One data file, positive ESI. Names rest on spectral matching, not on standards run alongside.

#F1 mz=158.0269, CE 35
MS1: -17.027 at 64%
strong (>30%): 95.0496 [C6H7O+ (loss of HNOS)] 105.0451 141.0004 [C6H5O2S+ (loss of NH3)]
medium (5-30%): 53.0394 [C4H5+] 72.0814
weak (<5%): 77.0392 [C6H5+ phenyl]
What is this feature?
[M+H]+ of Benzenesulfonamide (C6H7NO2S); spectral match. OS(=N)(=O)c1ccccc1 Isomers are not excluded. RT 5.5 min.

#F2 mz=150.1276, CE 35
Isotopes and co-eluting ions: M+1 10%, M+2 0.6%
strong (>30%): 150.1277 [precursor]
weak (<5%): 121.0888 [C8H11N+•] 135.1044 [C9H13N+•]
What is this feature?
Ion formula C10H16N+; adduct and structure open. RT 5.2 min.

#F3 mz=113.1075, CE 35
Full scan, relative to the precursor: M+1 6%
strong (>30%): 70.0658 [C4H8N+ (loss of C2H5N)] 96.0812 [C6H10N+ (loss of NH3)] 113.1076 [precursor]
medium (5-30%): 58.0659 [C3H8N+ (loss of C3H5N)] 72.0814 [C4H10N+ (loss of C2H3N)]
Annotation?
Ion C6H13N2+, likely [M+H]+ of C6H12N2; structure open. RT 5.4 min.

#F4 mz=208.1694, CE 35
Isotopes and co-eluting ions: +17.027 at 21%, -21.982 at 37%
strong (>30%): 152.1070 [C9H14NO+ (loss of C4H8)] 208.1698 [precursor]
medium (5-30%): 57.0707 [C4H9+] 95.0681 96.0811 [C6H10N+] 100.0249 135.0805 [C9H11O+ (loss of C4H11N)] 137.0838 149.0593 203.0879
What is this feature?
Ion formula C13H22NO+; adduct and structure open. RT 5.5 min.
Ranked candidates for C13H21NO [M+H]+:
  4-[2-(tert-butylamino)ethyl]-2-methylphenol, Cc1cc(CCNC(C)(C)C)ccc1O 0.10
  4-[3-(tert-butylamino)propyl]phenol, CC(C)(C)NCCCc1ccc(O)cc1 0.06
  none of these 0.84

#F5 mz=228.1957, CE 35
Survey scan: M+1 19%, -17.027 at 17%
strong (>30%): 81.0705 [C6H9+] 95.0860 [C7H11+] 109.1014 [C8H13+] 141.0005 170.0269 175.1482 [C13H19+ (loss of 2 H2O + NH3)]
medium (5-30%): 55.0550 [C4H7+] 67.0550 [C5H7+] 69.0707 [C5H9+] 71.0499 [C4H7O+] 83.0861 [C6H11+] 91.0547 [C7H7+] 93.0704 [C7H9+] 95.0496 [C6H7O+] 97.0651 [C6H9O+] 97.1017 [C7H13+] 105.0702 [C8H9+] 133.1013 [C10H13+ (loss of C3H13NO2)] 140.9949 193.1589 [C13H21O+ (loss of H2O + NH3)] 211.1693 [C13H23O2+ (loss of NH3)] 228.1958 [precursor]
What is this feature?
Ion formula C13H26NO2+; adduct and structure open. RT 5.3 min.

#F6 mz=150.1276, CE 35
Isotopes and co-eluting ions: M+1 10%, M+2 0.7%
strong (>30%): 150.1277 [precursor]
weak (<5%): 88.0761 121.0890 [C8H11N+•] 135.1043 [C9H13N+•]
Annotation?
Ion formula C10H16N+; adduct and structure open. RT 5.4 min.

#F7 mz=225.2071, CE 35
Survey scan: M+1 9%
strong (>30%): 96.0812 [C6H10N+] 208.1805 [C12H22N3+ (loss of NH3)] 225.2071 [precursor]
medium (5-30%): 70.0658 [C4H8N+] 113.1074 [C6H13N2+] 139.1228 [C8H15N2+ (loss of C4H10N2)] 165.1384 [C10H17N2+ (loss of C2H8N2)] 182.1653 [C10H20N3+ (loss of C2H5N)] 208.1696
weak (<5%): 160.9867 180.1743
What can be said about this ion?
Ion C12H25N4+, likely [M+H]+ of C12H24N4; structure open. RT 5.5 min.
Ranked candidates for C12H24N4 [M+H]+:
  CC1CC2NC(C)NC3NC(C)CC(N1)C23 0.14
  5,12-dimethyl-1,4,8,11-tetrazacyclotetradeca-4,11-diene, CC1=NCCNCCC(C)=NCCNCC1 0.10
  CC1CC2NC(C)CC3NC(C)CC(N1)N32 0.04
  none of these 0.72

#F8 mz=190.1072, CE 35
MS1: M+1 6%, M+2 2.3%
strong (>30%): 98.0604 [C5H8NO+ (loss of C3H8O3)] 116.0708 [C5H10NO2+ (loss of C3H6O2)] 190.1073 [precursor]
weak (<5%): 70.0657 [C4H8N+] 149.0234
Best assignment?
Ion formula C8H16NO4+; adduct and structure open. Likely class: Carboxylic acids and derivatives. RT 5.5 min.

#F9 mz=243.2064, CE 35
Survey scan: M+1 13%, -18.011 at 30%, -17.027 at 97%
strong (>30%): 226.1798 [C13H24NO2+ (loss of NH3)]
medium (5-30%): 83.0860 [C6H11+] 95.0858 [C7H11+] 180.1747 [C12H22N+ (loss of CH5NO2)] 198.0793 243.2068 [precursor]
Which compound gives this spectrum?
Ion formula C13H27N2O2+; adduct and structure open. RT 5.4 min.
Ranked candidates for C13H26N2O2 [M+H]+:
  CCC=CCCCNCCCCC(N)C(=O)O 0.35
  CCC=CCCCNC(CCCCN)C(=O)O 0.13
  none of these 0.52

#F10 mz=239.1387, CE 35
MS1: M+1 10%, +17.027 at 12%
strong (>30%): 193.1335 [C11H17N2O+ (loss of CH2O2)] 239.1388 [precursor]
medium (5-30%): 56.0502 [C3H6N+] 148.1120 [C10H14N+ (loss of C2H5NO3)] 164.1070 [C10H14NO+ (loss of C2H5NO2)] 165.1386 [C10H17N2+ (loss of C2H2O3)] 166.1227 [C10H16NO+ (loss of C2H3NO2)] 176.1069 [C11H14NO+ (loss of CH5NO2)] 212.1280 [C11H18NO3+ (loss of HCN)] 221.1283 [C12H17N2O2+ (loss of H2O)]
weak (<5%): 110.0602 [C6H8NO+] 149.0959 [C10H13O+ (loss of C2H6N2O2)] 194.1174 [C11H16NO2+ (loss of CH3NO)] 215.0576
Annotation?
Ion formula C12H19N2O3+; adduct and structure open. RT 5.5 min.
Ranked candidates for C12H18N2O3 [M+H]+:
  O=C(O)C1C2CNCC(C2)C2CCCC(=O)N21 0.04
  2-amino-6-(2-formyl-5-methylpyrrol-1-yl)hexanoic acid, Cc1ccc(C=O)n1CCCCC(N)C(=O)O (in silico) 0.04
  O=C(O)C1CC2(CN1)CC1(CCCC1)NC2=O 0.03
  none of these 0.89

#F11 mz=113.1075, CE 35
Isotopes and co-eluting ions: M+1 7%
strong (>30%): 70.0658 [C4H8N+ (loss of C2H5N)] 96.0812 [C6H10N+ (loss of NH3)] 113.1076 [precursor]
medium (5-30%): 56.0502 [C3H6N+ (loss of C3H7N)] 58.0659 [C3H8N+ (loss of C3H5N)] 72.0815 [C4H10N+ (loss of C2H3N)]
weak (<5%): 79.0548
What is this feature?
Ion C6H13N2+, likely [M+H]+ of C6H12N2; structure open. RT 5.2 min.

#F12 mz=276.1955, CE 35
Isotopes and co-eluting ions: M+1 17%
strong (>30%): 234.1850 [C15H24NO+ (loss of C2H2O)] 276.1954 [precursor]
medium (5-30%): 57.0706 [C4H9+] 161.0960 [C11H13O+] 177.1273 [C12H17O+ (loss of C5H9NO)] 217.1585 [C15H21O+ (loss of C2H5NO)] 220.1330 [C13H18NO2+ (loss of C4H8)] 233.1898 [C16H25O+ (loss of HNCO)]
weak (<5%): 203.1066 [C13H15O2+ (loss of C4H11N)] 259.1691 [C17H23O2+ (loss of NH3)]
What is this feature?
Ion formula C17H26NO2+; adduct and structure open. RT 5.4 min.
Ranked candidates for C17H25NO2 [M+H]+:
  CC(C)(C)c1cc(C2CC(=O)N2)cc(C(C)(C)C)c1O (in silico) 0.10
  3-(3,5-ditert-butyl-2-hydroxyphenyl)prop-2-enamide, CC(C)(C)c1cc(C=CC(N)=O)c(O)c(C(C)(C)C)c1 0.03
  none of these 0.87

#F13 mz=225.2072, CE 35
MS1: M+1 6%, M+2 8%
strong (>30%): 96.0812 [C6H10N+] 208.1807 [C12H22N3+ (loss of NH3)] 225.2072 [precursor]
medium (5-30%): 70.0658 [C4H8N+] 82.0657 [C5H8N+] 113.1074 [C6H13N2+] 137.9710 139.1228 [C8H15N2+ (loss of C4H10N2)] 165.1387 [C10H17N2+ (loss of C2H8N2)] 180.1745 208.1702
weak (<5%): 179.1179
Annotation?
Ion C12H25N4+, likely [M+H]+ of C12H24N4; structure open. RT 5.3 min.
Ranked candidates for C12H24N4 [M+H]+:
  CC1CC2NC(C)NC3NC(C)CC(N1)C23 0.14
  5,12-dimethyl-1,4,8,11-tetrazacyclotetradeca-4,11-diene, CC1=NCCNCCC(C)=NCCNCC1 0.10
  CC1CC2NC(C)CC3NC(C)CC(N1)N32 0.04
  none of these 0.72

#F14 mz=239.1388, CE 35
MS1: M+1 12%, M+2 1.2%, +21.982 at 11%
strong (>30%): 193.1335 [C11H17N2O+ (loss of CH2O2)] 239.1387 [precursor]
medium (5-30%): 56.0502 [C3H6N+] 110.0603 [C6H8NO+] 148.1120 [C10H14N+ (loss of C2H5NO3)] 164.1069 [C10H14NO+ (loss of C2H5NO2)] 165.1386 [C10H17N2+ (loss of C2H2O3)] 166.1225 [C10H16NO+ (loss of C2H3NO2)] 176.1070 [C11H14NO+ (loss of CH5NO2)] 212.1279 [C11H18NO3+ (loss of HCN)] 221.1283 [C12H17N2O2+ (loss of H2O)]
weak (<5%): 149.0962 [C10H13O+ (loss of C2H6N2O2)] 194.1171 [C11H16NO2+ (loss of CH3NO)] 218.0134
What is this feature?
Ion formula C12H19N2O3+; adduct and structure open. RT 5.3 min.
Ranked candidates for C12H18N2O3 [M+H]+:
  O=C(O)C1C2CNCC(C2)C2CCCC(=O)N21 0.04
  2-amino-6-(2-formyl-5-methylpyrrol-1-yl)hexanoic acid, Cc1ccc(C=O)n1CCCCC(N)C(=O)O (in silico) 0.04
  O=C(O)C1CC2(CN1)CC1(CCCC1)NC2=O 0.03
  none of these 0.89

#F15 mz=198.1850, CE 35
strong (>30%): 118.1228 [C6H16NO+ (loss of C6H8)] 198.1852 [precursor]
medium (5-30%): 100.1125 [C6H14N+ (loss of C6H10O)]
weak (<5%): 58.0658 [C3H8N+] 69.0705 [C5H9+] 81.0703 [C6H9+] 83.0860 [C6H11+] 85.0891 86.0606 [C4H8NO+] 95.0855 [C7H11+] 97.1018 [C7H13+] 138.0910 152.1073
What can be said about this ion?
Ion formula C12H24NO+; adduct and structure open. RT 5.4 min.

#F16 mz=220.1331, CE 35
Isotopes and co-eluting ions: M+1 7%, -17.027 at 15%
strong (>30%): 161.0960 [C11H13O+ (loss of C2H5NO)]
medium (5-30%): 203.1068 [C13H15O2+ (loss of NH3)] 215.0597
weak (<5%): 164.1071 [C10H14NO+ (loss of C3H4O)] 220.1329 [precursor]
What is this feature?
Ion formula C13H18NO2+; adduct and structure open. RT 5.3 min.

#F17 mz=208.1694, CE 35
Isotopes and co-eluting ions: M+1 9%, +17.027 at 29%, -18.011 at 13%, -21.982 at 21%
strong (>30%): 152.1070 [C9H14NO+ (loss of C4H8)] 208.1697 [precursor]
medium (5-30%): 51.9505 57.0707 [C4H9+] 65.9197 70.0659 [C4H8N+] 96.0813 [C6H10N+] 107.0858 [C8H11+] 135.0756 135.0804 [C9H11O+ (loss of C4H11N)] 137.0836 180.1749 [C12H22N+ (loss of CO)] 185.0773 191.1177 203.2581
Annotation?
Ion formula C13H22NO+; adduct and structure open. RT 5.3 min.
Ranked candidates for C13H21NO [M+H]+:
  4-[2-(tert-butylamino)ethyl]-2-methylphenol, Cc1cc(CCNC(C)(C)C)ccc1O 0.10
  4-[3-(tert-butylamino)propyl]phenol, CC(C)(C)NCCCc1ccc(O)cc1 0.06
  none of these 0.84

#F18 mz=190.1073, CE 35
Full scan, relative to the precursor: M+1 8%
strong (>30%): 98.0605 [C5H8NO+ (loss of C3H8O3)] 116.0708 [C5H10NO2+ (loss of C3H6O2)] 190.1073 [precursor]
medium (5-30%): 70.0658 [C4H8N+]
weak (<5%): 149.0235
What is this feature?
Ion formula C8H16NO4+; adduct and structure open. RT 5.3 min.

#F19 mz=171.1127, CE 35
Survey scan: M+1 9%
strong (>30%): 125.1074 [C7H13N2+ (loss of CH2O2)] 171.1127 [precursor]
medium (5-30%): 89.0714 [C3H9N2O+ (loss of C5H6O)]
weak (<5%): 72.0451 [C3H6NO+ (loss of C5H9NO)]
What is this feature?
Ion formula C8H15N2O2+; adduct and structure open. RT 5.3 min.

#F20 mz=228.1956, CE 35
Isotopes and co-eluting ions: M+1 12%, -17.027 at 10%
strong (>30%): 81.0706 [C6H9+] 83.0862 [C6H11+] 95.0861 [C7H11+] 109.1014 [C8H13+] 141.0006 170.0271 175.1483 [C13H19+ (loss of 2 H2O + NH3)] 193.1587 [C13H21O+ (loss of H2O + NH3)]
medium (5-30%): 55.0550 [C4H7+] 57.0707 [C4H9+] 67.0549 [C5H7+] 69.0705 [C5H9+] 71.0498 [C4H7O+] 93.0705 [C7H9+] 95.0497 [C6H7O+] 97.1016 [C7H13+] 111.0806 [C7H11O+] 119.0858 [C9H11+] 133.1013 [C10H13+ (loss of C3H13NO2)] 210.1124 211.1693 [C13H23O2+ (loss of NH3)] 228.1959 [precursor]
Which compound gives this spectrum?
Ion formula C13H26NO2+; adduct and structure open. RT 5.5 min.

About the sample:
Mass spectrometer: Q Exactive
Study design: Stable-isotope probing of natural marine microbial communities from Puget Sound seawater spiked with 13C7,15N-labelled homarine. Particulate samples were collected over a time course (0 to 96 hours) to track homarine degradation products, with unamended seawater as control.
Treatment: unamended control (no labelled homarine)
Latitude and longitude as deposited: 48.15 N, 123.01 W
Time: 0 hours
Setting: Puget Sound seawater, 8 m depth, summer
Material: marine particulate matter on filter
Method: HILIC positive mode DDA
Study: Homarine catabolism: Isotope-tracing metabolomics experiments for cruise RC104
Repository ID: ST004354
